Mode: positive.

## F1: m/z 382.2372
91.055=3
93.070=4 = C7H9+
103.054=3 = C8H7+
121.065=82 = C8H9O+
122.068=8
126.054=2
141.090=2
185.132=3 = C14H17+
245.152=3
246.112=3
262.180=3
334.217=2
350.212=3
362.268=4
380.222=4
380.277=4
382.237=100 = C24H32NO3+ precursor
Result: Ion formula C24H32NO3+; adduct and structure open. Confidence 0.92. RT = 9.8 min

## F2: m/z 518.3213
86.097=9 = C5H12N+
104.107=56 = C5H14NO+
105.110=4
141.066=2
146.981=17 = C2H5NaO4P+
173.132=2
285.146=34
286.149=6
300.018=2
313.273=13 = C19H37O3+
314.277=2
446.305=2
459.248=21 = C21H41NaO7P+ (loss of C3H9N)
460.252=5
515.320=8
515.814=4
516.320=5
518.321=100 = C24H50NNaO7P+ precursor
Result: [M+Na]+ of C24H50NO7P. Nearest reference: LPC 16:0; the fit is partial. Class: lysophosphatidylcholine. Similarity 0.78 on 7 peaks. RT = 9.8 min

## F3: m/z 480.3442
104.106=2
150.067=29
168.078=100 = C5H15NO3P+
169.081=4
218.154=4
242.115=3
244.970=4
246.968=4
462.333=5 = C24H49NO5P+ (loss of H2O)
477.348=3
480.345=64 = C24H51NO6P+ precursor
Result: Ion formula C24H51NO6P+; adduct and structure open. Confidence 0.99. RT = 9.9 min.
Ranked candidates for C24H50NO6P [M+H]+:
CCCCCCCCCCCCCCCC(=O)OCC(O)COP(=O)([O-])CC[N+](C)(C)C (12%)
CCCCCCCCCCCCCCCC(=O)OCC(O)COP([O-])OCC[N+](C)(C)C (7%)
something else (81%)

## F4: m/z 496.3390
71.073=2
85.101=1
86.097=22 = C5H12N+
87.100=1
95.086=1
98.984=2
104.107=83 = C5H14NO+
105.110=5
125.000=27 = C2H6O4P+
163.015=1
166.062=9 = C5H13NO3P+
184.073=100 = C5H15NO4P+
184.158=1
184.175=2
185.076=9
186.078=1
258.110=2
313.273=6 = C19H37O3+
314.277=1
478.329=7 = C24H49NO6P+ (loss of H2O)
479.333=2
496.341=85 = C24H51NO7P+ precursor
Result: Level 3: LPC 16:0 | C24H50NO7P | [M+H]+. RT = 9.9 min

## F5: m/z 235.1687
81.034=2 = C5H5O+
81.070=4 = C6H9+
91.054=3 = C7H7+
93.070=4 = C7H9+
95.086=3 = C7H11+
99.044=21 = C5H7O2+
105.070=4 = C8H9+
107.086=6 = C8H11+
119.085=3 = C9H11+
121.101=2
123.117=3 = C9H15+
133.101=3 = C10H13+
135.117=4
137.132=2 = C10H17+ (loss of C5H6O2)
149.132=3 = C11H17+ (loss of C4H6O2)
167.106=2 = C10H15O2+ (loss of C5H8)
173.132=2 = C13H17+ (loss of C2H6O2)
179.106=3 = C11H15O2+ (loss of C4H8)
189.163=3 = C14H21+ (loss of CH2O2)
217.158=2 = C15H21O+ (loss of H2O)
233.153=9
235.169=100 = C15H23O2+ precursor
Result: C15H23O2+; most likely C15H22O2 as [M+H]+. No structure assigned. Confidence 0.94. RT = 9.9 min

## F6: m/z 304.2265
81.070=4 = C6H9+
93.070=9 = C7H9+
105.070=7 = C8H9+
119.086=12 = C9H11+
121.101=54
137.132=6 = C10H17+
145.101=9 = C11H13+
157.101=5 = C12H13+
159.116=11 = C12H15+
161.132=8 = C12H17+
168.101=6 = C9H14NO2+
171.116=5 = C13H15+
185.132=9 = C14H17+
187.147=6 = C14H19+
189.127=10 = C13H17O+
203.143=32 = C14H19O+
213.127=5
231.137=80 = C15H19O2+ (loss of C4H11N)
232.141=11
278.247=5
302.175=5
304.227=100 = C19H30NO2+ precursor
Result: Ion formula C19H30NO2+; adduct and structure open. Confidence 0.99. RT = 9.9 min

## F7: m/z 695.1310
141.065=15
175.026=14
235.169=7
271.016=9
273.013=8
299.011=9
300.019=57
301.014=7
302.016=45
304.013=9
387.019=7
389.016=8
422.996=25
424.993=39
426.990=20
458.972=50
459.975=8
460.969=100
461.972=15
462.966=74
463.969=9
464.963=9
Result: No annotation. RT = 9.9 min

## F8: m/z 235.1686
81.033=3 = C5H5O+
81.070=4 = C6H9+
91.054=3 = C7H7+
93.070=5 = C7H9+
95.086=3 = C7H11+
99.044=24 = C5H7O2+
105.070=5 = C8H9+
107.085=7 = C8H11+
109.101=2 = C8H13+
119.085=3 = C9H11+
121.101=3
123.117=3 = C9H15+
133.101=3 = C10H13+
135.116=3
137.132=2 = C10H17+ (loss of C5H6O2)
149.132=3 = C11H17+ (loss of C4H6O2)
167.106=2 = C10H15O2+ (loss of C5H8)
179.106=3 = C11H15O2+ (loss of C4H8)
189.163=3 = C14H21+ (loss of CH2O2)
217.158=2 = C15H21O+ (loss of H2O)
233.153=10
235.169=100 = C15H23O2+ precursor
Result: C15H23O2+; most likely C15H22O2 as [M+H]+. No structure assigned. Confidence 0.94. RT = 9.9 min

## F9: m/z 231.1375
81.070=41 = C6H9+
91.054=29 = C7H7+
93.070=52 = C7H9+
99.044=100 = C5H7O2+
105.070=82 = C8H9+
107.086=34 = C8H11+
119.085=51 = C9H11+
121.101=78
131.085=25 = C10H11+
133.100=24 = C10H13+ (loss of C5H6O2)
135.117=30
145.101=29 = C11H13+ (loss of C4H6O2)
159.117=19 = C12H15+ (loss of C3H4O2)
161.096=24 = C11H13O+ (loss of C4H6O)
161.132=27 = C12H17+ (loss of C3H2O2)
171.117=21 = C13H15+ (loss of C2H4O2)
173.132=68 = C13H17+ (loss of C2H2O2)
189.127=37 = C13H17O+ (loss of C2H2O)
189.162=25
203.143=50 = C14H19O+ (loss of CO)
231.137=85 = C15H19O2+ precursor
Result: Ion formula C15H19O2+; adduct and structure open. Confidence 1.00. RT = 9.9 min

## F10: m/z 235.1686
79.054=2 = C6H7+
81.034=3 = C5H5O+
81.070=5 = C6H9+
91.054=3 = C7H7+
93.070=6 = C7H9+
95.085=3 = C7H11+
99.044=26 = C5H7O2+
105.070=5 = C8H9+
107.085=7 = C8H11+
119.085=4 = C9H11+
121.101=3
123.117=3 = C9H15+
133.101=4 = C10H13+
135.117=4
137.132=2 = C10H17+ (loss of C5H6O2)
149.132=3 = C11H17+ (loss of C4H6O2)
167.106=2 = C10H15O2+ (loss of C5H8)
179.106=3 = C11H15O2+ (loss of C4H8)
189.163=3 = C14H21+ (loss of CH2O2)
217.158=2 = C15H21O+ (loss of H2O)
233.153=10
235.169=100 = C15H23O2+ precursor
Result: C15H23O2+; most likely C15H22O2 as [M+H]+. No structure assigned. Confidence 0.94. RT = 9.9 min

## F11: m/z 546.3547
86.096=12 = C5H12N+
104.107=49 = C5H14NO+
105.110=3
124.999=12 = C2H6O4P+
138.054=2
166.062=4 = C5H13NO3P+
184.073=100 = C5H15NO4P+
185.076=5
258.109=2
285.145=5 = C11H26O6P+
286.180=4
287.162=1
336.196=3
528.344=3
546.354=99
Result: LPC 20:3, C28H52NO7P, [M+H]+; lysophosphatidylcholine by its class-specific fragments. RT = 9.9 min

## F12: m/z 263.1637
81.070=8 = C6H9+
93.070=11 = C7H9+
105.070=100 = C8H9+
111.044=31 = C6H7O2+
119.085=17 = C9H11+
121.101=35
131.085=21 = C10H11+
143.085=10 = C11H11+
145.101=17 = C11H13+
156.093=9
158.108=9
159.080=10 = C11H11O+
159.116=7 = C12H15+
161.096=26 = C11H13O+
171.116=70 = C13H15+ (loss of C3H8O3)
173.132=79 = C13H17+ (loss of C3H6O3)
185.132=9 = C14H17+ (loss of C2H6O3)
187.148=14 = C14H19+ (loss of C2H4O3)
203.142=24 = C14H19O+ (loss of C2H4O2)
215.142=30 = C15H19O+ (loss of CH4O2)
231.137=48 = C15H19O2+ (loss of CH4O)
233.153=89 = C15H21O2+ (loss of CH2O)
Result: Ion formula C16H23O3+; adduct and structure open. Confidence 1.00. RT = 9.9 min

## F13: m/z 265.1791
93.070=10 = C7H9+
105.070=100 = C8H9+
106.073=9
111.044=31 = C6H7O2+
119.085=13 = C9H11+
121.101=19
131.085=20 = C10H11+
145.101=15 = C11H13+
156.093=8
158.108=8
159.080=9
161.096=23 = C11H13O+
171.116=65 = C13H15+ (loss of C3H10O3)
172.120=8
173.132=74 = C13H17+ (loss of C3H8O3)
174.136=10
187.147=11 = C14H19+ (loss of C2H6O3)
203.143=11 = C14H19O+ (loss of C2H6O2)
215.142=26 = C15H19O+ (loss of CH6O2)
231.137=22 = C15H19O2+ (loss of CH6O)
233.153=82 = C15H21O2+ (loss of CH4O)
234.156=12
Result: Ion formula C16H25O3+; adduct and structure open. Confidence 1.00. RT = 9.9 min

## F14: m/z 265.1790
81.070=8 = C6H9+
93.070=7 = C7H9+
105.070=100 = C8H9+
106.073=9
111.044=33 = C6H7O2+
119.085=11 = C9H11+
121.101=11
131.085=20 = C10H11+
145.101=13 = C11H13+
156.093=7
158.108=8
159.080=8
161.096=24 = C11H13O+
171.116=66 = C13H15+ (loss of C3H10O3)
172.120=9
173.132=77 = C13H17+ (loss of C3H8O3)
174.135=10
187.148=10 = C14H19+ (loss of C2H6O3)
215.143=27 = C15H19O+ (loss of CH6O2)
231.137=14 = C15H19O2+ (loss of CH6O)
233.153=81 = C15H21O2+ (loss of CH4O)
234.156=13
Result: Ion formula C16H25O3+; adduct and structure open. Confidence 1.00. RT = 10.0 min

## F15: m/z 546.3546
86.097=11 = C5H12N+
95.086=1
104.107=50 = C5H14NO+
105.110=3
125.000=13 = C2H6O4P+
135.116=1
138.054=2
164.070=2
166.063=4
184.073=100 = C5H15NO4P+
185.076=5
258.110=1
265.179=1
274.180=2
285.145=12 = C11H26O6P+
286.179=5 = C18H24NO2+
287.161=9 = C11H28O6P+
300.195=1
336.195=3
472.319=1
528.344=3
546.354=94 = C28H53NO7P+ precursor
Result: lysophosphatidylcholine; LPC 20:3; C28H52NO7P; [M+H]+. RT = 10.0 min

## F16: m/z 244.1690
108.045=2 = C6H6NO+
110.060=1 = C6H8NO+
122.096=2 = C8H12N+
123.068=1
134.060=3 = C8H8NO+
135.067=1
136.075=1 = C8H10NO+
137.083=2 = C8H11NO+•
144.080=4 = C10H10N+
146.060=1 = C9H8NO+ (loss of C7H14)
150.091=6 = C9H12NO+ (loss of C7H10)
160.075=2 = C10H10NO+ (loss of C6H12)
161.083=19 = C10H11NO+•
162.086=2
200.107=2 = C13H14NO+ (loss of C3H8)
212.143=5 = C15H18N+ (loss of CH4O)
214.122=8 = C14H16NO+ (loss of C2H6)
215.126=1
228.138=3 = C15H18NO+ (loss of CH4)
229.145=15 = C15H19NO+•
230.149=3
244.169=100 = C16H22NO+ precursor
Result: C16H22NO+; most likely C16H21NO as [M+H]+. No structure assigned. Confidence 0.83. RT = 10.0 min

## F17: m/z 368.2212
93.070=4 = C7H9+
95.086=3 = C7H11+
105.070=5 = C8H9+
107.086=8 = C8H11+
109.101=5 = C8H13+
119.085=7 = C9H11+
121.064=45 = C8H9O+
121.101=12
122.067=5
135.116=4
161.131=24 = C12H17+
162.135=3
177.163=11 = C13H21+
203.144=4 = C14H19O+
340.226=8 = C22H30NO2+ (loss of CO)
368.221=100 = C23H30NO3+ precursor
Result: Ion formula C23H30NO3+; adduct and structure open. Confidence 1.00. RT = 10.0 min

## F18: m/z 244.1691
107.073=1
108.044=2 = C6H6NO+
122.096=3 = C8H12N+
123.067=1
134.059=3 = C8H8NO+
135.067=2
136.075=1 = C8H10NO+
137.083=3 = C8H11NO+•
144.080=6 = C10H10N+
146.060=1 = C9H8NO+ (loss of C7H14)
150.091=8 = C9H12NO+ (loss of C7H10)
160.075=2 = C10H10NO+ (loss of C6H12)
161.083=23 = C10H11NO+•
162.087=3
200.106=3 = C13H14NO+ (loss of C3H8)
212.143=6 = C15H18N+ (loss of CH4O)
214.122=11 = C14H16NO+ (loss of C2H6)
215.126=2
228.138=4 = C15H18NO+ (loss of CH4)
229.146=19 = C15H19NO+•
230.149=3
244.169=100 = C16H22NO+ precursor
Result: Ion formula C16H22NO+; adduct and structure open. Confidence 0.97. RT = 10.1 min

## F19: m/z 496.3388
86.096=13 = C5H12N+
104.107=52 = C5H14NO+
105.110=2
125.000=14 = C2H6O4P+
166.062=3
184.073=93 = C5H15NO4P+
185.076=6
231.137=2
258.154=3
262.180=2
263.164=2
313.273=3
378.239=5 = C18H37NO5P+
378.742=3
429.289=2
433.285=3
461.315=11
462.319=6
478.328=3
493.342=22
494.345=12
496.339=100 = C24H51NO7P+ precursor
Result: Fragments are those of a lysophosphatidylcholine. Mass fits LPC 16:0, C24H50NO7P, as [M+H]+. RT = 10.1 min

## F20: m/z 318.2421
81.070=5 = C6H9+
88.112=7 = C5H14N+
93.070=11 = C7H9+
105.070=8 = C8H9+
107.086=5 = C8H11+
109.064=6 = C7H9O+
111.080=7 = C7H11O+
119.085=7 = C9H11+
121.101=12
133.101=5 = C10H13+
137.059=6 = C8H9O2+
139.075=19 = C8H11O2+
145.101=7 = C11H13+
159.116=6 = C12H15+
161.132=5 = C12H17+
171.116=5 = C13H15+
173.133=6 = C13H17+
185.132=6 = C14H17+
203.143=7 = C14H19O+
231.137=40 = C15H19O2+ (loss of C5H13N)
232.141=5
318.242=100 = C20H32NO2+ precursor
Result: C20H32NO2+; most likely C20H31NO2 as [M+H]+. No structure assigned. Likely class: Prenol lipids. Confidence 0.92. RT = 10.1 min

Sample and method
Source: Dysidea (sponge)
Preparation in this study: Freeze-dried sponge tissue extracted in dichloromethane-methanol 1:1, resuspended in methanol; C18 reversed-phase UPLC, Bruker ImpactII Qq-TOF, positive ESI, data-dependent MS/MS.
Extract: dichloromethane-methanol (1:1)
Setting: Solomon Islands
Method: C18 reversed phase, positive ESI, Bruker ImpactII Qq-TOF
Material: frozen sponge tissue
Title: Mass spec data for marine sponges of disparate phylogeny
